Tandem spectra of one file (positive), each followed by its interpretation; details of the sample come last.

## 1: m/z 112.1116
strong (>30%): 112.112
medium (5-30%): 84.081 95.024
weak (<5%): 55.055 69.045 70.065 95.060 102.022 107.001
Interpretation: Main product ions: 84.081 C5H10N+, 70.065 C4H8N+. Ion formula C7H14N+; adduct and structure open. Possibly formed in the source. (p = 1.00). Retention 0.2 min.

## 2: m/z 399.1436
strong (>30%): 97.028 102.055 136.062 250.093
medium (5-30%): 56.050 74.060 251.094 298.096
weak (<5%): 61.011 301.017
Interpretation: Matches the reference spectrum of S-adenosyl-L-methionine. Formula C15H22N6O5S, ion [M+H]+, structure C[S+](CCC(N)C(=O)[O-])CC1OC(n2cnc3c(N)ncnc32)C(O)C1O. Retention 0.3 min.

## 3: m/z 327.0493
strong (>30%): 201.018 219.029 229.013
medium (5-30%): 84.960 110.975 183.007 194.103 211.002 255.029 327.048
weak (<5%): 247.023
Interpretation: Level 4: C17H11O7+. Retention 0.5 min.

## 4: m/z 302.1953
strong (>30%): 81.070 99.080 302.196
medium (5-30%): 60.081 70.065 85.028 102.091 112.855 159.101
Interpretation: Assigned ions: 159.101 C8H15O3+, 102.091 C5H12NO+, 99.080 C6H11O+, 85.028 C4H5O2+, 81.070 C6H9+, 60.081 C3H10N+. Likely formula C15H27NO5 ([M+H]+, ion C15H28NO5+). (p = 0.72). Retention 2.5 min.

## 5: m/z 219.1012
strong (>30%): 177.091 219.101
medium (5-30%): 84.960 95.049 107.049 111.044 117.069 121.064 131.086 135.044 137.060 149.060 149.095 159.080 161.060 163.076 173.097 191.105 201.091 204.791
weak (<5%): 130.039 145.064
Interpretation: Peaks explained: 201.091 C13H13O2+, 177.091 C11H13O2+. Ion formula C13H15O3+; adduct and structure open. (p = 1.00). Retention 3.7 min.

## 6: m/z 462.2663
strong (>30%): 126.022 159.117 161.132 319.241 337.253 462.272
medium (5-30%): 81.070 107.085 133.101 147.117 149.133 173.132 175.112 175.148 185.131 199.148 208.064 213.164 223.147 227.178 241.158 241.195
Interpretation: Fragments: 337.253 C24H33O+, 319.241 C24H31+, 159.117 C12H15+, 126.022 C2H8NO3S+. Best ion formula, uncertain: C26H40NO4S+. (p = 0.64). Retention 3.8 min.

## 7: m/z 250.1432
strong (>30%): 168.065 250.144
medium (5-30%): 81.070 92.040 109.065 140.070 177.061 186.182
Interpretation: Ion formula C14H20NO3+; adduct and structure open. (p = 1.00). Retention 4.0 min.

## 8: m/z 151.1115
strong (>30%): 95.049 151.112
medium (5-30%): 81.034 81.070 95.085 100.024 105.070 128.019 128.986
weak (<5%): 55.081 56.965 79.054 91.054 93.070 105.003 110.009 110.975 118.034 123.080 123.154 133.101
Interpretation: Assigned ions: 105.070 C8H9+, 95.049 C6H7O+. Ion formula C10H15O+; adduct and structure open. (p = 1.00). Retention 4.0 min.
Chance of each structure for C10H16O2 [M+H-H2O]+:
(5-pentylfuran-2-yl)methanol, CCCCCc1ccc(CO)o1 (0.05)
Jasmine lactone, CCC=CCC1CCCC(=O)O1 (0.05)
4,5-Epoxy-(E)-2-decenal, CCCCCC1OC1C=CC=O (0.03)
not listed (0.87)

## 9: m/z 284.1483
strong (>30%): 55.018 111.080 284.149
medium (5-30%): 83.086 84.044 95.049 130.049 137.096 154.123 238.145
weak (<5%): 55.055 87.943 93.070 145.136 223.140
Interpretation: Best ion formula, uncertain: C14H22NO5+. (p = 0.74). Retention 4.0 min.

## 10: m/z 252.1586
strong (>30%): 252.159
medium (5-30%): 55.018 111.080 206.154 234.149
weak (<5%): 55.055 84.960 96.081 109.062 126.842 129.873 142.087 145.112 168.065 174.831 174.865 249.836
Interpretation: Fragment formulas: 111.080 C7H11O+, 55.018 C3H3O+. Likely formula C14H21NO3 ([M+H]+, ion C14H22NO3+). (p = 0.80). Retention 4.3 min.

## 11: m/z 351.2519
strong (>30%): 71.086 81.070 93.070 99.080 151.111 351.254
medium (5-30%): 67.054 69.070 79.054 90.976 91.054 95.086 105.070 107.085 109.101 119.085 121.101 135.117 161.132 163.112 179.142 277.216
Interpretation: Fragment formulas: 99.080 C6H11O+, 93.070 C7H9+, 81.070 C6H9+, 71.086 C5H11+. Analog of FA 18:3;O; mass difference +56.0262, +C3H4O. (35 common, 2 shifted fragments) Ion C21H35O4+, neutral C21H34O4. The link is tentative. Retention 5.0 min.

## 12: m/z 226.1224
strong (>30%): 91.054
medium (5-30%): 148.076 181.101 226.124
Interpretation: Main product ions: 181.101 C14H13+, 148.076 C9H10NO+, 91.054 C7H7+. Ion formula C15H16NO+; adduct and structure open. (p = 1.00). Retention 5.1 min.

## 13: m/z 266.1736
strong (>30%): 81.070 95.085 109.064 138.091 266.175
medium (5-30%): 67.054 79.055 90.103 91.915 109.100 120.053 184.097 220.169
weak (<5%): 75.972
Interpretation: Ion formula C15H24NO3+; adduct and structure open. (p = 0.99). Retention 5.2 min.

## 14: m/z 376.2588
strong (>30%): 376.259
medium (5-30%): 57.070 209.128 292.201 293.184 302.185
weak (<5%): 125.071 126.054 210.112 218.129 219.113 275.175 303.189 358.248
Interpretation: Ion formula C21H34N3O3+; adduct and structure open. Class: Benzene and substituted derivatives. (p = 0.93). Retention 5.3 min.

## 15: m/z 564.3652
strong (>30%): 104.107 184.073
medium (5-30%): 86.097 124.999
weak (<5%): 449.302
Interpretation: Lipid PC 20:1 (C28H54NO8P, [M+H]+); chains and positions are not fixed. (p = 0.95). Retention 5.4 min.

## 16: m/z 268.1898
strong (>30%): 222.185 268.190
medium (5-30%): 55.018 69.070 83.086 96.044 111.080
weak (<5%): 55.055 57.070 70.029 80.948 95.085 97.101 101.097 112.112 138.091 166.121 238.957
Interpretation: Likely formula C15H25NO3 ([M+H]+, ion C15H26NO3+). (p = 0.83). Retention 5.5 min.

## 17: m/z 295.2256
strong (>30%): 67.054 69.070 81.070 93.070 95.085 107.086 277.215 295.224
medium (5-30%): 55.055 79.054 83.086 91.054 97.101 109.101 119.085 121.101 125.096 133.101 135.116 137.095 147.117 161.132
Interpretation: Losses: H2O (water) to 277.215. [M+H]+ of C18H30O3. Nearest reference: FA 18:3;O; the fit is partial. Retention 5.7 min.

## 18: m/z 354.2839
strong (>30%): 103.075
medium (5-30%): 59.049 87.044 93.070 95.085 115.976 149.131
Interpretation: Likely formula C17H36O6 ([M+NH4]+, ion C17H40NO6+). Class: Organooxygen compounds. (p = 0.91). Retention 5.8 min.
Chance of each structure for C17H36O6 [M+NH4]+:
CCCCOCCOCCOCOCCOCCOCCCC (0.42)
not listed (0.58)

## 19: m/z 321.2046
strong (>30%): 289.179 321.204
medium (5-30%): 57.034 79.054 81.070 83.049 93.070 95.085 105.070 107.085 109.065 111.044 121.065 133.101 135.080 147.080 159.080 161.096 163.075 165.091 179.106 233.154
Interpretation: Assigned ions: 289.179 C18H25O3+, 109.065 C7H9O+, 81.070 C6H9+, 79.054 C6H7+. Ion formula C19H29O4+; adduct and structure open. (p = 1.00). Retention 5.8 min.
Chance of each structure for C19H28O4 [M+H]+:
CCC(=O)C=CC1=C(CCCCCCCC(=O)OC)C(=O)CC1 (0.11)
CCC1=C(C=CC(=O)CCCCCCCC(=O)OC)CCC1=O (0.08)
not listed (0.81)

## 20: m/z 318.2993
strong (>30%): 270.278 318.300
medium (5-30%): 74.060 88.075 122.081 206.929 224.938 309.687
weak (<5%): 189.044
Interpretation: Fragments: 270.278 C17H36NO+, 122.081 C4H12NO3+, 88.075 C4H10NO+, 74.060 C3H8NO+. Ion formula C18H40NO3+; adduct and structure open. (p = 0.99). Retention 5.8 min.
Chance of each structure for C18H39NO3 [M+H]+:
N,N-bis(2-hydroxyethyl)tetradecan-1-amine oxide, CCCCCCCCCCCCCC[N+]([O-])(CCO)CCO (0.27)
not listed (0.73)

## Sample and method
Sample origin: Mus musculus
Acquired on: Q Exactive
Preparation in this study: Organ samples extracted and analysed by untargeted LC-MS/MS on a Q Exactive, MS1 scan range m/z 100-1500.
Sex: female
Material: thymus
Dataset: ABX 3D Mouse Plates 22-28
